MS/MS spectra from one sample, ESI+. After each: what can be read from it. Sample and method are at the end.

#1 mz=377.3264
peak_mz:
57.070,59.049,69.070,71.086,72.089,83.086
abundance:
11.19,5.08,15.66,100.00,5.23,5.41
Ion formula probably C21H45O5+. Confidence 0.66. Elutes at 1648 s.
Peaks:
m/z 57.070 C4H9+
m/z 59.049 C3H7O+
m/z 69.070 C5H9+
m/z 71.086 C5H11+
m/z 83.086 C6H11+
Candidates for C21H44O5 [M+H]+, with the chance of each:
2-(1-hexadecoxyethoxy)propane-1,2,3-triol, CCCCCCCCCCCCCCCCOC(C)OC(O)(CO)CO 8%
2-[2-[2-(2-nonoxypropoxy)propoxy]propoxy]propan-1-ol, CCCCCCCCCOC(C)COC(C)COC(C)COC(C)CO 6%
2-[2-[2-(2-tridecoxyethoxy)ethoxy]ethoxy]ethanol, CCCCCCCCCCCCCOCCOCCOCCOCCO 4%
2-[2-[2-(2-hydroxyethoxy)pentadecan-4-yloxy]ethoxy]ethanol, CCCCCCCCCCCC(CC(C)OCCO)OCCOCCO 4%
not listed 78%

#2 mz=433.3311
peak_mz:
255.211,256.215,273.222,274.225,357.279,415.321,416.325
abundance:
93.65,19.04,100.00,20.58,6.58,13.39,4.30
The ion is C27H45O4+. Confidence 1.00. Elutes at 1653 s.
Peaks:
m/z 255.211 C19H27+
m/z 273.222 C19H29O+
m/z 357.279 C24H37O2+
m/z 415.321 C27H43O3+

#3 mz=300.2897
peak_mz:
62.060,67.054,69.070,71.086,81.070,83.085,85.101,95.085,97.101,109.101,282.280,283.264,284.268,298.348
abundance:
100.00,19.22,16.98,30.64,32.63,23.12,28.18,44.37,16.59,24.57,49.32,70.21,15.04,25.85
Level 3: NAE 16:0 | C18H37NO2 | [M+H]+. Elutes at 1659 s.
Peaks:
m/z 62.060 C2H8NO+
m/z 67.054 C5H7+
m/z 69.070 C5H9+
m/z 71.086 C5H11+
m/z 81.070 C6H9+
m/z 83.085 C6H11+
m/z 85.101 C6H13+
m/z 95.085 C7H11+
m/z 97.101 C7H13+
m/z 109.101 C8H13+
m/z 282.280 C18H36NO+
m/z 283.264 C18H35O2+

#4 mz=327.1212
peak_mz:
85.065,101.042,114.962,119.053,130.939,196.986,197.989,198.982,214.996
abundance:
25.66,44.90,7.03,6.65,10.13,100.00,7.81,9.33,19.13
C13H28O3PS2+; most likely C13H27O3PS2 as [M+H]+. No structure assigned. Confidence 0.95. Elutes at 1663 s.
Peaks:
m/z 101.042 C5H9S+
m/z 114.962 H4O3PS+
m/z 214.996 C5H12O3PS2+

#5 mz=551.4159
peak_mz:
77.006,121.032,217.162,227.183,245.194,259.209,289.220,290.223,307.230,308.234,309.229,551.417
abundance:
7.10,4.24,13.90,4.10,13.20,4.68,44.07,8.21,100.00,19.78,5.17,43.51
C30H63O4S2+; most likely C30H62O4S2 as [M+H]+. No structure assigned. Confidence 0.91. Elutes at 1681 s.
Peaks:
m/z 77.006 C2H5OS+
m/z 121.032 C4H9O2S+
m/z 217.162 C12H25OS+
m/z 227.183 C14H27S+
m/z 245.194 C14H29OS+
m/z 259.209 C15H31OS+
m/z 289.220 C16H33O2S+
m/z 307.230 C16H35O3S+
m/z 551.417 precursor
Candidates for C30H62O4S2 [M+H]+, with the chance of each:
CCCCCCCCCCCCS(=O)CCOCCOCCS(=O)CCCCCCCCCCCC (in silico) 19%
not listed 81%

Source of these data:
Instrument: maXis
Preparation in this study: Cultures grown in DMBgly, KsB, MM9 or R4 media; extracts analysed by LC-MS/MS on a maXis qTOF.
Run details: medium: KsB; run type: medium control
Dataset: Dataset Creation from GNPS Molcular Networking - Pseudomonas, streptomycetes, and Nocardia spp.
